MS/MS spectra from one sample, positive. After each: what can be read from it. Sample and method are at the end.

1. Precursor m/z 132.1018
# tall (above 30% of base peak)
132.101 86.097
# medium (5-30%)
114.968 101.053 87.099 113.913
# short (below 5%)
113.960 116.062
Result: Ion C6H14NO2+, likely [M+H]+ of C6H13NO2; structure open. Class: Carboxylic acids and derivatives. RT 3.6 min.
Peaks:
  86.097 C5H12N+ (loss of CH2O2)
  132.101 C6H14NO2+ precursor
Possible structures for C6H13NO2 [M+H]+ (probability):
  Leucine, CC(C)CC(N)C(=O)O: 0.26
  Isoleucine, CCC(C)C(N)C(=O)O: 0.04
  something else: 0.70

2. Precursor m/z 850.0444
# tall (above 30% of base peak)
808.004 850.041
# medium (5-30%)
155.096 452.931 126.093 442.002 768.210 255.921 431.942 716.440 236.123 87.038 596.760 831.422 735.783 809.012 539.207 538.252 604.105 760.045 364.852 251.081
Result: Not annotated. RT 4.4 min.

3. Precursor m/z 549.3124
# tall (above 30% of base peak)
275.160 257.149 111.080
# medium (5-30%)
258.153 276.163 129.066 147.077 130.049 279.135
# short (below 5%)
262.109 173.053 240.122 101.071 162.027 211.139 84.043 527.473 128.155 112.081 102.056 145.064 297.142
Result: The ion is C24H45N4O10+. Class: Carboxylic acids and derivatives. RT 2.1 min.
Peaks:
  101.071 C4H9N2O+
  111.080 C7H11O+
  129.066 C5H9N2O2+
  147.077 C5H11N2O3+
  240.122 C12H18NO4+
  257.149 C12H21N2O4+
  275.160 C12H23N2O5+
  279.135 C14H19N2O4+

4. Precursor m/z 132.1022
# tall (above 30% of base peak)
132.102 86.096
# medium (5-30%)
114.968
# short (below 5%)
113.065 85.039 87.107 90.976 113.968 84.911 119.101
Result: Ion C6H14NO2+, likely [M+H]+ of C6H13NO2; structure open. RT 3.6 min.
Peaks:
  86.096 C5H12N+ (loss of CH2O2)
  132.102 C6H14NO2+ precursor
Possible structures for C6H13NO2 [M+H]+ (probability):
  Isoleucine, CCC(C)C(N)C(=O)O: 0.14
  Leucine, CC(C)CC(N)C(=O)O: 0.05
  something else: 0.81

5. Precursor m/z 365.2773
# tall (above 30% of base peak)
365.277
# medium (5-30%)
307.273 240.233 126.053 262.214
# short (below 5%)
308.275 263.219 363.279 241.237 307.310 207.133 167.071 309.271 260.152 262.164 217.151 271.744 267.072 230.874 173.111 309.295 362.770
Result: Lauramidopropyl betaine, CCCCCCCCCCCC(=O)NCCC[N+](C)(C)CC(=O)[O-] or a close isomer (C19H38N2O3, [M+Na]+). Class: Carboxylic acids and derivatives. RT 4.8 min.
Peaks:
  126.053 C4H9NNaO2+
  167.071 C9H11O3+
  240.233 C15H30NO+
  365.277 C19H38N2NaO3+ precursor
Possible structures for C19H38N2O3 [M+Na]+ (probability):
  Lauramidopropyl betaine, CCCCCCCCCCCC(=O)NCCC[N+](C)(C)CC(=O)[O-]: 0.90
  something else: 0.10

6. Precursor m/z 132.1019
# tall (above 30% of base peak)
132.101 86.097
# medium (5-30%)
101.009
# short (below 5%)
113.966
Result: Ion C6H14NO2+, likely [M+H]+ of C6H13NO2; structure open. Class: Carboxylic acids and derivatives. RT 4.9 min.
Peaks:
  86.097 C5H12N+ (loss of CH2O2)
  132.101 C6H14NO2+ precursor
Possible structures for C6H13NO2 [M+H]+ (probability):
  Isoleucine, CCC(C)C(N)C(=O)O: 0.26
  Leucine, CC(C)CC(N)C(=O)O: 0.06
  something else: 0.68

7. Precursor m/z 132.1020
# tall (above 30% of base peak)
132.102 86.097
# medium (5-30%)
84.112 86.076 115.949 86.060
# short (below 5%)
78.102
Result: Ion C6H14NO2+, likely [M+H]+ of C6H13NO2; structure open. Class: Carboxylic acids and derivatives. RT 4.8 min.
Peaks:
  86.060 C4H8NO+ (loss of C2H6O)
  86.097 C5H12N+ (loss of CH2O2)
  132.102 C6H14NO2+ precursor
Possible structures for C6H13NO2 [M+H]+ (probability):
  Leucine, CC(C)CC(N)C(=O)O: 0.13
  Isoleucine, CCC(C)C(N)C(=O)O: 0.04
  something else: 0.83

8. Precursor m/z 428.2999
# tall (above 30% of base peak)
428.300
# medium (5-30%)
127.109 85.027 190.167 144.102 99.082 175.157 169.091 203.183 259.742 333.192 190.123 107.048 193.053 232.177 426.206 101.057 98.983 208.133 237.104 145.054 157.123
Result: [M+H]+ of CAR 16:2;O2, C23H41NO6 (rule-based lipid annotation). RT 4.3 min.
Peaks:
  85.027 C4H5O2+
  99.082 C6H11O+
  107.048 C7H7O+
  144.102 C7H14NO2+
  157.123 C9H17O2+
  190.123 C12H16NO+
  208.133 C12H18NO2+
  428.300 C23H42NO6+ precursor

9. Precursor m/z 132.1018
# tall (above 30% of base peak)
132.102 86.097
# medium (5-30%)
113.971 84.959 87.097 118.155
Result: Ion C6H14NO2+, likely [M+H]+ of C6H13NO2; structure open. Class: Carboxylic acids and derivatives. RT 2.5 min.
Peaks:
  86.097 C5H12N+ (loss of CH2O2)
  132.102 C6H14NO2+ precursor
Possible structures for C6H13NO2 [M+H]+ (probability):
  Leucine, CC(C)CC(N)C(=O)O: 0.26
  Isoleucine, CCC(C)C(N)C(=O)O: 0.03
  something else: 0.71

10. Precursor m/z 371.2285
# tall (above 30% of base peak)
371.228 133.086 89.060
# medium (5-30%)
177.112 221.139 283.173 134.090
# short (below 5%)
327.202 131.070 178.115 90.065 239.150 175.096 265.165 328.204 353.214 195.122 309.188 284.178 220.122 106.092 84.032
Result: The ion is C16H35O9+. Class: Organooxygen compounds. RT 2.5 min.
Peaks:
  89.060 C4H9O2+
  131.070 C6H11O3+
  133.086 C6H13O3+
  177.112 C8H17O4+
  221.139 C10H21O5+
  283.173 C12H27O7+ (loss of C4H8O2)
  327.202 C14H31O8+ (loss of C2H4O)
  371.228 C16H35O9+ precursor

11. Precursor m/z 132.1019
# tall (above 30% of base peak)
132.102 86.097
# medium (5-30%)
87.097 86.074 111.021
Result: Ion C6H14NO2+, likely [M+H]+ of C6H13NO2; structure open. Class: Carboxylic acids and derivatives. RT 2.1 min.
Peaks:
  86.097 C5H12N+ (loss of CH2O2)
  132.102 C6H14NO2+ precursor
Possible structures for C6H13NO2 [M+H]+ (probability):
  Leucine, CC(C)CC(N)C(=O)O: 0.26
  Isoleucine, CCC(C)C(N)C(=O)O: 0.04
  something else: 0.70

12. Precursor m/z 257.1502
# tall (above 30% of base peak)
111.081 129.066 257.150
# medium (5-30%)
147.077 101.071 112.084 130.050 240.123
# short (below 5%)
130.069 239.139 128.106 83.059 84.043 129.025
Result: The ion is C12H21N2O4+. Class: Carboxylic acids and derivatives. RT 2.9 min.
Peaks:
  101.071 C4H9N2O+
  111.081 C7H11O+
  129.066 C5H9N2O2+
  130.050 C5H8NO3+
  147.077 C5H11N2O3+
  240.123 C12H18NO4+ (loss of NH3)
  257.150 C12H21N2O4+ precursor

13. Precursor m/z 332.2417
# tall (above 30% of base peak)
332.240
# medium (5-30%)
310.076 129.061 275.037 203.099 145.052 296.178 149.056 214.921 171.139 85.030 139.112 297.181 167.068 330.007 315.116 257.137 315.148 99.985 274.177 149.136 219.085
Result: No annotation. RT 3.8 min.

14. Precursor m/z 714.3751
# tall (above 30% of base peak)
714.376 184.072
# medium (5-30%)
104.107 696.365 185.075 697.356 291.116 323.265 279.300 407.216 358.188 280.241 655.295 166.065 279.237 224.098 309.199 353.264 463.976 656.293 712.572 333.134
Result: Best formula C39H48FN7O5 as [M+H]+; not identified further. RT 4.0 min.
Peaks:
  104.107 C5H14NO+
  224.098 C5H14N5O5+
  323.265 C14H35N4O4+
  656.293 C35H39FN7O5+ (loss of C4H10)
  696.365 C39H47FN7O4+ (loss of H2O)
  697.356 C39H46FN6O5+ (loss of NH3)
  714.376 C39H49FN7O5+ precursor

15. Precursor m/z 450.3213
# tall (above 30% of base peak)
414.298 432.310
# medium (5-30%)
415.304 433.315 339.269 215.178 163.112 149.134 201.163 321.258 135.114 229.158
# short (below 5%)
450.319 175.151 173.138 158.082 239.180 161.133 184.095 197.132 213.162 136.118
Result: C26H43NO5, [M+H]+: Glycoursodeoxycholic acid or an isomer (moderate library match). CC(CCC(=O)NCC(=O)O)C1CCC2C3C(O)CC4CC(O)CCC4(C)C3CCC12C. RT 4.9 min.
Peaks:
  158.082 C7H12NO3+
  161.133 C12H17+
  163.112 C11H15O+
  201.163 C15H21+
  213.162 C16H21+
  215.178 C16H23+
  229.158 C16H21O+
  239.180 C18H23+
  321.258 C24H33+
  339.269 C24H35O+
  414.298 C26H40NO3+ (loss of 2 H2O)
  432.310 C26H42NO4+ (loss of H2O)
  450.319 C26H44NO5+ precursor

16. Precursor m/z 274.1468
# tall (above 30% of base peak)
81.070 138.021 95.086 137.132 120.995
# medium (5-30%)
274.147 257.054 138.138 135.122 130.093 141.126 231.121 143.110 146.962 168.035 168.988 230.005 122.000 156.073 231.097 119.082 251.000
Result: Ion C13H24NO3S+, likely [M+H]+ of C13H23NO3S; structure open. RT 3.4 min.
Peaks:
  81.070 C6H9+
  95.086 C7H11+
  120.995 C3H5O3S+
  137.132 C10H17+
  138.021 C3H8NO3S+
  141.126 C9H17O+
  274.147 C13H24NO3S+ precursor
Possible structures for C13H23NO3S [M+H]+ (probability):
  CC1(C)C2CCC1(C)C(NC(=O)CS(C)(=O)=O)C2 (in silico): 0.14
  something else: 0.86

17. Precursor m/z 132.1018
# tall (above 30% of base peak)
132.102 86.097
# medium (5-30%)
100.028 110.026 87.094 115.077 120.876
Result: Ion C6H14NO2+, likely [M+H]+ of C6H13NO2; structure open. Class: Carboxylic acids and derivatives. RT 4.8 min.
Peaks:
  86.097 C5H12N+ (loss of CH2O2)
  132.102 C6H14NO2+ precursor
Possible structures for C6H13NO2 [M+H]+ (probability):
  Isoleucine, CCC(C)C(N)C(=O)O: 0.15
  (2-amino-3-methylbutan-2-yl) formate, CC(C)C(C)(N)OC=O: 0.05
  Leucine, CC(C)CC(N)C(=O)O: 0.05
  something else: 0.75

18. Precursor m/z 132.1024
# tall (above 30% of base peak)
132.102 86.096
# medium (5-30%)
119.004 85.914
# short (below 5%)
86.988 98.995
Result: Ion C6H14NO2+, likely [M+H]+ of C6H13NO2; structure open. Class: Carboxylic acids and derivatives. RT 2.1 min.
Peaks:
  86.096 C5H12N+ (loss of CH2O2)
  132.102 C6H14NO2+ precursor
Possible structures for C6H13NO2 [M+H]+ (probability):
  Isoleucine, CCC(C)C(N)C(=O)O: 0.26
  Leucine, CC(C)CC(N)C(=O)O: 0.06
  something else: 0.68

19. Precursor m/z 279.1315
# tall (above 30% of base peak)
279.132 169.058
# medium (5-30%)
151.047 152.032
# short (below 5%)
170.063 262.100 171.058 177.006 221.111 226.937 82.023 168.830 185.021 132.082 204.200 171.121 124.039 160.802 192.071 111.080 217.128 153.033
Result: Ion C12H20N2NaO4+, likely [M+Na]+ of C12H20N2O4; structure open. Class: Carboxylic acids and derivatives. This ion alone may not settle the call. RT 2.9 min.
Peaks:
  111.080 C7H11O+
  124.039 C6H6NO2+
  151.047 C5H8N2NaO2+
  152.032 C5H7NNaO3+
  169.058 C5H10N2NaO3+
  279.132 C12H20N2NaO4+ precursor

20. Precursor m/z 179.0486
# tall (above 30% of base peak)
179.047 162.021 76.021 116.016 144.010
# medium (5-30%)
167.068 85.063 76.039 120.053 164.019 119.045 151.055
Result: The ion is C5H11N2O3S+. Class: Carboxylic acids and derivatives. RT 2.3 min.
Peaks:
  76.021 C2H6NS+
  76.039 C2H6NO2+
  116.016 C4H6NOS+ (loss of CH5NO2)
  119.045 C3H7N2O3+ (loss of C2H4S)
  144.010 C5H6NO2S+ (loss of H2O + NH3)
  162.021 C5H8NO3S+ (loss of NH3)
  179.047 C5H11N2O3S+ precursor

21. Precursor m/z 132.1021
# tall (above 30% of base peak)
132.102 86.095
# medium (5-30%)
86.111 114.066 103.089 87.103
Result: Ion C6H14NO2+, likely [M+H]+ of C6H13NO2; structure open. Class: Carboxylic acids and derivatives. RT 3.1 min.
Peaks:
  86.095 C5H12N+ (loss of CH2O2)
  132.102 C6H14NO2+ precursor
Possible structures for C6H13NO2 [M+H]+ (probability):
  Leucine, CC(C)CC(N)C(=O)O: 0.32
  Isoleucine, CCC(C)C(N)C(=O)O: 0.19
  something else: 0.49

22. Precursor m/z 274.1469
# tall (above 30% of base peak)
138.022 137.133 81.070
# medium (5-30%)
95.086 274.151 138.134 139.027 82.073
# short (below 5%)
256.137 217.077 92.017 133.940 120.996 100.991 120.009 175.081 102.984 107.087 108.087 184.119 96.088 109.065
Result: Ion C13H24NO3S+, likely [M+H]+ of C13H23NO3S; structure open. Class: Prenol lipids. RT 3.4 min.
Peaks:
  81.070 C6H9+
  92.017 C2H6NOS+
  95.086 C7H11+
  120.996 C3H5O3S+
  137.133 C10H17+
  138.022 C3H8NO3S+
  256.137 C13H22NO2S+ (loss of H2O)
Possible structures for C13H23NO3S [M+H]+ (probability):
  CC1(C)C2CCC1(C)C(NC(=O)CS(C)(=O)=O)C2 (in silico): 0.14
  something else: 0.86

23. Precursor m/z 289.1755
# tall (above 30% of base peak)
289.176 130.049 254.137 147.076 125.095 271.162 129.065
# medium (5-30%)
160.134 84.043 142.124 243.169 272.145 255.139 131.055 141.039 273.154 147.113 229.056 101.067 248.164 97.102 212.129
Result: Ion C13H25N2O5+, likely [M+H]+ of C13H24N2O5; structure open. Class: Carboxylic acids and derivatives. RT 2.8 min.
Peaks:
  84.043 C4H6NO+
  97.102 C7H13+
  125.095 C8H13O+
  129.065 C5H9N2O2+
  130.049 C5H8NO3+
  147.076 C5H11N2O3+
  147.113 C6H15N2O2+
  160.134 C8H18NO2+
  212.129 C11H18NO3+ (loss of C2H7NO2)
  243.169 C12H23N2O3+ (loss of CH2O2)
  254.137 C13H20NO4+ (loss of H2O + NH3)
  289.176 C13H25N2O5+ precursor
Possible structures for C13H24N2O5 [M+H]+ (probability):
  5-amino-2-(3-hydroxyoctanoylamino)-5-oxopentanoic acid, CCCCCC(O)CC(=O)NC(CCC(N)=O)C(=O)O (in silico): 0.18
  CCCCC(C)(O)CC(=O)NC(CCC(N)=O)C(=O)O: 0.06
  something else: 0.76

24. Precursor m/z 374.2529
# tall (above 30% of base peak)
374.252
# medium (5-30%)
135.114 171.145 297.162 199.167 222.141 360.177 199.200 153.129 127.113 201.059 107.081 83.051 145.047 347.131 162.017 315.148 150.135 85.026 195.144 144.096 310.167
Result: Unassigned. RT 3.4 min.

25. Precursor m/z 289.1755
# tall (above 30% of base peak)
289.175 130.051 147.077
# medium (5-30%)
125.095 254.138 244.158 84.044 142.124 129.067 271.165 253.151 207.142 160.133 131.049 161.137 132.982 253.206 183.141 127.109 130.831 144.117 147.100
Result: Ion C13H25N2O5+, likely [M+H]+ of C13H24N2O5; structure open. Class: Carboxylic acids and derivatives. RT 2.8 min.
Peaks:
  84.044 C4H6NO+
  125.095 C8H13O+
  129.067 C5H9N2O2+
  130.051 C5H8NO3+
  131.049 C9H7O+
  147.077 C5H11N2O3+
  160.133 C8H18NO2+
  254.138 C13H20NO4+ (loss of H2O + NH3)
  271.165 C13H23N2O4+ (loss of H2O)
  289.175 C13H25N2O5+ precursor
Possible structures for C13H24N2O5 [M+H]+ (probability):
  5-amino-2-(3-hydroxyoctanoylamino)-5-oxopentanoic acid, CCCCCC(O)CC(=O)NC(CCC(N)=O)C(=O)O (in silico): 0.18
  CCCCC(C)(O)CC(=O)NC(CCC(N)=O)C(=O)O: 0.06
  something else: 0.76

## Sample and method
Source: Homo sapiens
MS platform: maXis
Study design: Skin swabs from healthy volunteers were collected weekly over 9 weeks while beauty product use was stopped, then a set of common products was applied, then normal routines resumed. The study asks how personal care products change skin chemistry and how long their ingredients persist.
Material: skin swab, Armpit
Time: week 4
Method: C18 positive ESI, maXis Q-TOF
Treatment: common beauty products applied
Clinical group: healthy
Study: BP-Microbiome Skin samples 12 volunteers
